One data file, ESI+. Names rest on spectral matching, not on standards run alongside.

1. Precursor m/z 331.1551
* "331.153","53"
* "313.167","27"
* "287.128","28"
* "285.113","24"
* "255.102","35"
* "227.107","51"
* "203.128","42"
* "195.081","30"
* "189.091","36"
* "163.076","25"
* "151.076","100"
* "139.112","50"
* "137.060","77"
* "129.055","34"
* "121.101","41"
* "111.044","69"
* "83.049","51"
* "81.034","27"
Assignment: Ion formula C19H23O5+; adduct and structure open. It comes off at 3.4 min.
Assigned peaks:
- 331.153: precursor
- 287.128: C17H19O4+ (loss of C2H4O)
- 285.113: C17H17O4+ (loss of C2H6O)
- 255.102: C16H15O3+ (loss of C3H8O2)
- 227.107: C15H15O2+ (loss of C4H8O3)
- 195.081: C14H11O+ (loss of C5H12O4)
- 189.091: C12H13O2+ (loss of C7H10O3)
- 163.076: C10H11O2+ (loss of C9H12O3)
- 151.076: C9H11O2+ (loss of C10H12O3)
- 139.112: C9H15O+ (loss of C10H8O4)
- 137.060: C8H9O2+ (loss of C11H14O3)
- 129.055: C6H9O3+
- 111.044: C6H7O2+
- 83.049: C5H7O+
- 81.034: C5H5O+

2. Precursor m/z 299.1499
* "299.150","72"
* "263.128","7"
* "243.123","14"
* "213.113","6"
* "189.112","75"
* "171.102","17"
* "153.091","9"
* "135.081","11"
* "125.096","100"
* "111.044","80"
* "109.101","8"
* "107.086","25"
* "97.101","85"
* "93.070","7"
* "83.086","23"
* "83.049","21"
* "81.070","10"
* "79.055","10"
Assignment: Ion formula C15H23O6+; adduct and structure open. It comes off at 3.4 min.
Assigned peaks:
- 299.150: precursor
- 263.128: C15H19O4+ (loss of 2 H2O)
- 243.123: C12H19O5+ (loss of C3H4O)
- 213.113: C11H17O4+ (loss of C4H6O2)
- 189.112: C9H17O4+ (loss of C6H6O2)
- 171.102: C9H15O3+ (loss of C6H8O3)
- 153.091: C9H13O2+ (loss of C6H10O4)
- 111.044: C6H7O2+ (loss of C9H16O4)
- 109.101: C8H13+ (loss of C7H10O6)
- 107.086: C8H11+ (loss of C7H12O6)
- 97.101: C7H13+
- 93.070: C7H9+
- 83.086: C6H11+
- 83.049: C5H7O+
- 81.070: C6H9+
- 79.055: C6H7+

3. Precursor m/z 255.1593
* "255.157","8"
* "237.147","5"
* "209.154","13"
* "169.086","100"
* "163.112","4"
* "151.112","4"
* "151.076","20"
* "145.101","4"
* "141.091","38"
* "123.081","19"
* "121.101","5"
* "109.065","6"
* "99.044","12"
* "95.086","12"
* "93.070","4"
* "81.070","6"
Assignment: Ion formula C14H23O4+; adduct and structure open. It comes off at 3.4 min.
Assigned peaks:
- 209.154: C13H21O2+ (loss of CH2O2)
- 169.086: C9H13O3+ (loss of C5H10O)
- 163.112: C11H15O+ (loss of C3H8O3)
- 151.112: C10H15O+ (loss of C4H8O3)
- 151.076: C9H11O2+ (loss of C5H12O2)
- 145.101: C11H13+ (loss of C3H10O4)
- 141.091: C8H13O2+ (loss of C6H10O2)
- 123.081: C8H11O+ (loss of C6H12O3)
- 109.065: C7H9O+ (loss of C7H14O3)
- 99.044: C5H7O2+ (loss of C9H16O2)
- 95.086: C7H11+ (loss of C7H12O4)
- 93.070: C7H9+ (loss of C7H14O4)
- 81.070: C6H9+ (loss of C8H14O4)

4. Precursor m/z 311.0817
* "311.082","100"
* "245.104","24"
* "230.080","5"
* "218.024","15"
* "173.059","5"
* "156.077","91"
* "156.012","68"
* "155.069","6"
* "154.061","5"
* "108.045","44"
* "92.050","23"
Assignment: Level 2: Sulfadimethoxine | C12H14N4O4S | [M+H]+ | COc1cc(NS(=O)(=O)c2ccc(N)cc2)nc(OC)n1 The spectrum does not separate it from Sulfadoxine (COc1ncnc(NS(=O)(=O)c2ccc(N)cc2)c1OC). Class: Benzene and substituted derivatives. It comes off at 3.5 min.
Assigned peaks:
- 311.082: precursor
- 245.104: C12H13N4O2+ (loss of H2O2S)
- 218.024: C6H8N3O4S+ (loss of C6H7N)
- 156.077: C6H10N3O2+ (loss of C6H5NO2S)
- 156.012: C6H6NO2S+ (loss of C6H9N3O2)
- 154.061: C6H8N3O2+ (loss of C6H7NO2S)
- 108.045: C6H6NO+
- 92.050: C6H6N+

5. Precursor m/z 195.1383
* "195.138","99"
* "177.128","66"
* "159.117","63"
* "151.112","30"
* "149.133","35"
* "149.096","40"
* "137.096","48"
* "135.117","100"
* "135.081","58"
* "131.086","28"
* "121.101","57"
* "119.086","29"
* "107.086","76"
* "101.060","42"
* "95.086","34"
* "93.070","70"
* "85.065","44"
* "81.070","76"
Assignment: Ion formula C12H19O2+; adduct and structure open. It comes off at 3.5 min.
Assigned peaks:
- 195.138: precursor
- 177.128: C12H17O+ (loss of H2O)
- 159.117: C12H15+ (loss of 2 H2O)
- 151.112: C10H15O+ (loss of C2H4O)
- 149.133: C11H17+ (loss of CH2O2)
- 149.096: C10H13O+ (loss of C2H6O)
- 137.096: C9H13O+ (loss of C3H6O)
- 135.117: C10H15+ (loss of C2H4O2)
- 131.086: C10H11+ (loss of C2H8O2)
- 119.086: C9H11+ (loss of C3H8O2)
- 107.086: C8H11+ (loss of C4H8O2)
- 101.060: C5H9O2+ (loss of C7H10)
- 95.086: C7H11+ (loss of C5H8O2)
- 93.070: C7H9+ (loss of C5H10O2)
- 85.065: C5H9O+ (loss of C7H10O)
- 81.070: C6H9+ (loss of C6H10O2)

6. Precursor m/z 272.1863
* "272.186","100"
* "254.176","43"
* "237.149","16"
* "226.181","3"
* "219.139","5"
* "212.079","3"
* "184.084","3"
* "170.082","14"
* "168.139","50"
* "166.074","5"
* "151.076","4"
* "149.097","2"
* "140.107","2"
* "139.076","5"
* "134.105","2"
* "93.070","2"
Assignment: Ion formula C14H26NO4+; adduct and structure open. It comes off at 3.5 min.
Assigned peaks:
- 272.186: precursor
- 254.176: C14H24NO3+ (loss of H2O)
- 237.149: C14H21O3+ (loss of H2O + NH3)
- 226.181: C13H24NO2+ (loss of CH2O2)
- 219.139: C14H19O2+ (loss of 2 H2O + NH3)
- 170.082: C8H12NO3+ (loss of C6H14O)
- 168.139: C10H18NO+ (loss of C4H8O3)
- 149.097: C10H13O+ (loss of C4H13NO3)
- 140.107: C8H14NO+ (loss of C6H12O3)
- 139.076: C8H11O2+ (loss of C6H15NO2)
- 93.070: C7H9+ (loss of C7H17NO4)

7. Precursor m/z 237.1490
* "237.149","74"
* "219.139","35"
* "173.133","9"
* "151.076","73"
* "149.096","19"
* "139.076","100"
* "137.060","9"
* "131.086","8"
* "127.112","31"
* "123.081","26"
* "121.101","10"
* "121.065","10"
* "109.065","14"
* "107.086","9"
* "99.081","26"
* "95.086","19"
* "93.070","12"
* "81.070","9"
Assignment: Ion formula C14H21O3+; adduct and structure open. It comes off at 3.5 min.
Assigned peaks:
- 237.149: precursor
- 219.139: C14H19O2+ (loss of H2O)
- 173.133: C13H17+ (loss of CH2O2 + H2O)
- 151.076: C9H11O2+ (loss of C5H10O)
- 149.096: C10H13O+ (loss of C4H8O2)
- 139.076: C8H11O2+ (loss of C6H10O)
- 137.060: C8H9O2+ (loss of C6H12O)
- 131.086: C10H11+ (loss of C4H10O3)
- 127.112: C8H15O+ (loss of C6H6O2)
- 123.081: C8H11O+ (loss of C6H10O2)
- 121.065: C8H9O+ (loss of C6H12O2)
- 109.065: C7H9O+ (loss of C7H12O2)
- 107.086: C8H11+ (loss of C6H10O3)
- 99.081: C6H11O+ (loss of C8H10O2)
- 95.086: C7H11+ (loss of C7H10O3)
- 93.070: C7H9+ (loss of C7H12O3)
- 81.070: C6H9+ (loss of C8H12O3)

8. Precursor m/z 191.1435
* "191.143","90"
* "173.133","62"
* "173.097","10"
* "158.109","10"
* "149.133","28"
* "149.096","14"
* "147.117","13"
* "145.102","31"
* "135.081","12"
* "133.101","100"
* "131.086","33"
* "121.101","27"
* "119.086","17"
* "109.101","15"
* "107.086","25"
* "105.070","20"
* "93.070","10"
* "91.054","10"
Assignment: Ion formula C13H19O+; adduct and structure open. It comes off at 3.6 min.
Assigned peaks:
- 191.143: precursor
- 173.133: C13H17+ (loss of H2O)
- 149.133: C11H17+ (loss of C2H2O)
- 149.096: C10H13O+ (loss of C3H6)
- 147.117: C11H15+ (loss of C2H4O)
- 145.102: C11H13+ (loss of C2H6O)
- 133.101: C10H13+ (loss of C3H6O)
- 131.086: C10H11+ (loss of C3H8O)
- 119.086: C9H11+ (loss of C4H8O)
- 109.101: C8H13+ (loss of C5H6O)
- 107.086: C8H11+ (loss of C5H8O)
- 105.070: C8H9+ (loss of C5H10O)
- 93.070: C7H9+ (loss of C6H10O)
- 91.054: C7H7+ (loss of C6H12O)

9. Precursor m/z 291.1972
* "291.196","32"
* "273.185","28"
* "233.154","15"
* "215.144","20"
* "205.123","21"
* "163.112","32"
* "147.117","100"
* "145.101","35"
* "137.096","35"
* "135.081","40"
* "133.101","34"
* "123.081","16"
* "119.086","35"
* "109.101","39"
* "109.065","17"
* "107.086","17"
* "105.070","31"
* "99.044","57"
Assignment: Ion formula C18H27O3+; adduct and structure open. It comes off at 3.6 min.
Assigned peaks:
- 291.196: precursor
- 273.185: C18H25O2+ (loss of H2O)
- 233.154: C15H21O2+ (loss of C3H6O)
- 215.144: C15H19O+ (loss of C3H8O2)
- 205.123: C13H17O2+ (loss of C5H10O)
- 163.112: C11H15O+ (loss of C7H12O2)
- 147.117: C11H15+ (loss of C7H12O3)
- 145.101: C11H13+ (loss of C7H14O3)
- 137.096: C9H13O+ (loss of C9H14O2)
- 133.101: C10H13+ (loss of C8H14O3)
- 123.081: C8H11O+ (loss of C10H16O2)
- 119.086: C9H11+ (loss of C9H16O3)
- 109.101: C8H13+ (loss of C10H14O3)
- 109.065: C7H9O+ (loss of C11H18O2)
- 107.086: C8H11+ (loss of C10H16O3)
- 105.070: C8H9+ (loss of C10H18O3)
- 99.044: C5H7O2+ (loss of C13H20O)

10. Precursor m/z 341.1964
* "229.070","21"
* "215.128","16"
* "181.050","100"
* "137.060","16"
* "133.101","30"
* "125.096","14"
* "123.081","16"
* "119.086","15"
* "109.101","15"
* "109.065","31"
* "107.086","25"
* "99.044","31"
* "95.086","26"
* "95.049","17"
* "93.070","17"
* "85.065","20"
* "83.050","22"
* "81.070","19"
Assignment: Likely formula C18H28O6 ([M+H]+, ion C18H29O6+). It comes off at 3.6 min.
Assigned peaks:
- 215.128: C11H19O4+ (loss of C7H10O2)
- 181.050: C9H9O4+ (loss of C9H20O2)
- 137.060: C8H9O2+
- 133.101: C10H13+
- 123.081: C8H11O+
- 119.086: C9H11+
- 109.101: C8H13+
- 109.065: C7H9O+
- 107.086: C8H11+
- 99.044: C5H7O2+
- 95.086: C7H11+
- 95.049: C6H7O+
- 93.070: C7H9+
- 85.065: C5H9O+
- 83.050: C5H7O+
- 81.070: C6H9+

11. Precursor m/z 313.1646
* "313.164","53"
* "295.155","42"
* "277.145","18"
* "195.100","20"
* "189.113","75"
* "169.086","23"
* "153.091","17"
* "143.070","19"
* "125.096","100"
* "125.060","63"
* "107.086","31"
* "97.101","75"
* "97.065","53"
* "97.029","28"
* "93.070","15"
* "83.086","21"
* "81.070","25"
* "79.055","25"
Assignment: Ion formula C16H25O6+; adduct and structure open. It comes off at 3.7 min.
Assigned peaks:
- 313.164: precursor
- 295.155: C16H23O5+ (loss of H2O)
- 277.145: C16H21O4+ (loss of 2 H2O)
- 189.113: C9H17O4+ (loss of C7H8O2)
- 169.086: C9H13O3+ (loss of C7H12O3)
- 153.091: C9H13O2+ (loss of C7H12O4)
- 143.070: C7H11O3+ (loss of C9H14O3)
- 125.060: C7H9O2+ (loss of C9H16O4)
- 107.086: C8H11+
- 97.101: C7H13+
- 97.065: C6H9O+
- 97.029: C5H5O2+
- 93.070: C7H9+
- 83.086: C6H11+
- 81.070: C6H9+
- 79.055: C6H7+

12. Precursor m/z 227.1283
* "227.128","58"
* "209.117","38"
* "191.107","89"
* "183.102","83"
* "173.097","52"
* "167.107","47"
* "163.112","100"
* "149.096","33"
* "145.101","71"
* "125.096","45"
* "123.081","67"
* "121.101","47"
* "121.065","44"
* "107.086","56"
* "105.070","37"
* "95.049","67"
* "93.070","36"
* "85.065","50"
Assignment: Ion formula C12H19O4+; adduct and structure open. Possibly formed in the source. It comes off at 3.7 min.
Assigned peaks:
- 227.128: precursor
- 209.117: C12H17O3+ (loss of H2O)
- 191.107: C12H15O2+ (loss of 2 H2O)
- 183.102: C10H15O3+ (loss of C2H4O)
- 173.097: C12H13O+ (loss of 3 H2O)
- 167.107: C10H15O2+ (loss of C2H4O2)
- 163.112: C11H15O+ (loss of CH2O2 + H2O)
- 149.096: C10H13O+ (loss of C2H6O3)
- 145.101: C11H13+ (loss of CH6O4)
- 123.081: C8H11O+ (loss of C4H8O3)
- 121.065: C8H9O+ (loss of C4H10O3)
- 107.086: C8H11+ (loss of C4H8O4)
- 105.070: C8H9+ (loss of C4H10O4)
- 95.049: C6H7O+ (loss of C6H12O3)
- 93.070: C7H9+ (loss of C5H10O4)
- 85.065: C5H9O+ (loss of C7H10O3)

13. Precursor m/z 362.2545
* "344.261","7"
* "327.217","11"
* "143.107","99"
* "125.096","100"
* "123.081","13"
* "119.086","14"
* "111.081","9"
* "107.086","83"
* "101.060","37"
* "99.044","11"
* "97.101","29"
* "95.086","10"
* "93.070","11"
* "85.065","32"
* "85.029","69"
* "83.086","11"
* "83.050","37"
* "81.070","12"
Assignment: Likely formula C18H32O6 ([M+NH4]+, ion C18H36NO6+). It comes off at 3.7 min.
Assigned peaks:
- 327.217: C18H31O5+ (loss of H2O + NH3)
- 143.107: C8H15O2+
- 123.081: C8H11O+
- 119.086: C9H11+
- 111.081: C7H11O+
- 107.086: C8H11+
- 101.060: C5H9O2+
- 99.044: C5H7O2+
- 97.101: C7H13+
- 95.086: C7H11+
- 93.070: C7H9+
- 85.065: C5H9O+
- 85.029: C4H5O2+
- 83.086: C6H11+
- 83.050: C5H7O+
- 81.070: C6H9+

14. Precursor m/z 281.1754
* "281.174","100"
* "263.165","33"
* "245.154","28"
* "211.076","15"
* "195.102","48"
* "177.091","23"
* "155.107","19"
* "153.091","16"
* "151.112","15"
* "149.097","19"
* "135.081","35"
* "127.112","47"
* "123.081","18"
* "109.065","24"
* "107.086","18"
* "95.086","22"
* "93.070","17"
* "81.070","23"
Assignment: Ion formula C16H25O4+; adduct and structure open. It comes off at 3.8 min.
Assigned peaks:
- 281.174: precursor
- 263.165: C16H23O3+ (loss of H2O)
- 245.154: C16H21O2+ (loss of 2 H2O)
- 195.102: C11H15O3+ (loss of C5H10O)
- 177.091: C11H13O2+ (loss of C5H12O2)
- 155.107: C9H15O2+ (loss of C7H10O2)
- 153.091: C9H13O2+ (loss of C7H12O2)
- 151.112: C10H15O+ (loss of C6H10O3)
- 149.097: C10H13O+ (loss of C6H12O3)
- 127.112: C8H15O+ (loss of C8H10O3)
- 123.081: C8H11O+ (loss of C8H14O3)
- 109.065: C7H9O+ (loss of C9H16O3)
- 107.086: C8H11+ (loss of C8H14O4)
- 95.086: C7H11+ (loss of C9H14O4)
- 93.070: C7H9+ (loss of C9H16O4)
- 81.070: C6H9+

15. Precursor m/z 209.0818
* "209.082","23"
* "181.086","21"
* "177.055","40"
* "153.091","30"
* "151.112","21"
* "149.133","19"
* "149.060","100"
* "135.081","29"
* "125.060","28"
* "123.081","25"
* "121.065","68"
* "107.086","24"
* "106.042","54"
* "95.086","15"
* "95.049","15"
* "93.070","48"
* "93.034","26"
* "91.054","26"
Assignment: Ion formula C11H13O4+; adduct and structure open. It comes off at 3.8 min.
Assigned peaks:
- 209.082: precursor
- 181.086: C10H13O3+ (loss of CO)
- 177.055: C10H9O3+ (loss of CH4O)
- 153.091: C9H13O2+ (loss of C2O2)
- 149.060: C9H9O2+ (loss of C2H4O2)
- 125.060: C7H9O2+ (loss of C4H4O2)
- 123.081: C8H11O+ (loss of C3H2O3)
- 121.065: C8H9O+ (loss of C3H4O3)
- 107.086: C8H11+ (loss of C3H2O4)
- 106.042: C7H6O+•
- 95.086: C7H11+ (loss of C4H2O4)
- 95.049: C6H7O+ (loss of C5H6O3)
- 93.070: C7H9+ (loss of C4H4O4)
- 93.034: C6H5O+ (loss of C5H8O3)
- 91.054: C7H7+ (loss of C4H6O4)

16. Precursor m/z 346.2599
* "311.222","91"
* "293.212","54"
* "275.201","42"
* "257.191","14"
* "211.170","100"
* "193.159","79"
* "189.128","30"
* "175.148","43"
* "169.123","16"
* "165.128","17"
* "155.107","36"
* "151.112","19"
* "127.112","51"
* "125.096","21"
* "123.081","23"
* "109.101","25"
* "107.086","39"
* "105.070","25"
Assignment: Likely formula C18H32O5 ([M+NH4]+, ion C18H36NO5+). It comes off at 3.8 min.
Assigned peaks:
- 311.222: C18H31O4+ (loss of H2O + NH3)
- 293.212: C18H29O3+ (loss of 2 H2O + NH3)
- 275.201: C18H27O2+ (loss of H9NO3)
- 257.191: C18H25O+ (loss of H11NO4)
- 211.170: C13H23O2+ (loss of C5H13NO3)
- 189.128: C13H17O+ (loss of C5H19NO4)
- 175.148: C13H19+ (loss of C5H17NO5)
- 169.123: C10H17O2+ (loss of C8H19NO3)
- 165.128: C11H17O+ (loss of C7H19NO4)
- 155.107: C9H15O2+ (loss of C9H21NO3)
- 151.112: C10H15O+ (loss of C8H21NO4)
- 127.112: C8H15O+
- 123.081: C8H11O+
- 109.101: C8H13+
- 107.086: C8H11+
- 105.070: C8H9+

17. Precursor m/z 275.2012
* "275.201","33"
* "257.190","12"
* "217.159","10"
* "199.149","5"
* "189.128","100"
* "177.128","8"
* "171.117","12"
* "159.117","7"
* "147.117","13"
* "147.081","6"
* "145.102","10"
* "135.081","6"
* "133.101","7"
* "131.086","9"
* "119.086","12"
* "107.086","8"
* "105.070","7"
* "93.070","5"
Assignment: Ion formula C18H27O2+; adduct and structure open. It comes off at 3.8 min.
Assigned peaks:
- 275.201: precursor
- 257.190: C18H25O+ (loss of H2O)
- 217.159: C15H21O+ (loss of C3H6O)
- 199.149: C15H19+ (loss of C3H8O2)
- 189.128: C13H17O+ (loss of C5H10O)
- 177.128: C12H17O+ (loss of C6H10O)
- 171.117: C13H15+ (loss of C5H12O2)
- 159.117: C12H15+ (loss of C6H12O2)
- 147.117: C11H15+ (loss of C7H12O2)
- 147.081: C10H11O+ (loss of C8H16O)
- 145.102: C11H13+ (loss of C7H14O2)
- 133.101: C10H13+ (loss of C8H14O2)
- 131.086: C10H11+ (loss of C8H16O2)
- 119.086: C9H11+ (loss of C9H16O2)
- 107.086: C8H11+ (loss of C10H16O2)
- 105.070: C8H9+ (loss of C10H18O2)
- 93.070: C7H9+ (loss of C11H18O2)

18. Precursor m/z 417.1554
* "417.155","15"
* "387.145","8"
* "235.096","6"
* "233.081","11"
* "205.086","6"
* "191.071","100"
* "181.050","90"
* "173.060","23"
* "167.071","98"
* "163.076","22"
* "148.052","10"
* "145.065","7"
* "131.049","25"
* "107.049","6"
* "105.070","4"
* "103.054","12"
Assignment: Ion formula C22H25O8+; adduct and structure open. Class: Furanoid lignans. It comes off at 3.8 min.
Assigned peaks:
- 417.155: precursor
- 387.145: C21H23O7+ (loss of CH2O)
- 235.096: C13H15O4+ (loss of C9H10O4)
- 233.081: C13H13O4+ (loss of C9H12O4)
- 205.086: C12H13O3+
- 191.071: C11H11O3+
- 181.050: C9H9O4+
- 173.060: C11H9O2+
- 167.071: C9H11O3+
- 163.076: C10H11O2+
- 148.052: C9H8O2+•
- 145.065: C10H9O+
- 131.049: C9H7O+
- 107.049: C7H7O+
- 105.070: C8H9+
- 103.054: C8H7+

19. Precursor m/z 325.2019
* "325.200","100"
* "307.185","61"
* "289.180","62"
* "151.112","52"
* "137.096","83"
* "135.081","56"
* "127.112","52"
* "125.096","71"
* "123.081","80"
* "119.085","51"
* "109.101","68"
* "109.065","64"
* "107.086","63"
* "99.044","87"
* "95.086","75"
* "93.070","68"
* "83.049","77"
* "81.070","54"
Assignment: Unassigned. It comes off at 3.8 min.

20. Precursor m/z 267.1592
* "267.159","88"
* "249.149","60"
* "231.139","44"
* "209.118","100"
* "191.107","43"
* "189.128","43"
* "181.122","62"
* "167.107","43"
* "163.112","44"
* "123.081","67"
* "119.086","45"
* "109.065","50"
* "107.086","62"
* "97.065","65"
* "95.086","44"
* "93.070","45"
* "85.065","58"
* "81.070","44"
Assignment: Ion formula C15H23O4+; adduct and structure open. It comes off at 3.8 min.
Assigned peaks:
- 267.159: precursor
- 249.149: C15H21O3+ (loss of H2O)
- 231.139: C15H19O2+ (loss of 2 H2O)
- 209.118: C12H17O3+ (loss of C3H6O)
- 191.107: C12H15O2+ (loss of C3H8O2)
- 189.128: C13H17O+ (loss of C2H6O3)
- 181.122: C11H17O2+ (loss of C4H6O2)
- 167.107: C10H15O2+ (loss of C5H8O2)
- 163.112: C11H15O+ (loss of C4H8O3)
- 123.081: C8H11O+ (loss of C7H12O3)
- 119.086: C9H11+ (loss of C6H12O4)
- 109.065: C7H9O+ (loss of C8H14O3)
- 107.086: C8H11+ (loss of C7H12O4)
- 97.065: C6H9O+ (loss of C9H14O3)
- 95.086: C7H11+ (loss of C8H12O4)
- 93.070: C7H9+ (loss of C8H14O4)
- 85.065: C5H9O+ (loss of C10H14O3)
- 81.070: C6H9+ (loss of C9H14O4)

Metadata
Organism listed for the study: Homo sapiens
Acquired on: Q Exactive
Study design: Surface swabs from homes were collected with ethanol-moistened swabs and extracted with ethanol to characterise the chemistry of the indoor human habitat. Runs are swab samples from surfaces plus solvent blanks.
Setting: house
Material: surface swab
Extract: ethanol
Study: Homechem LCMS data
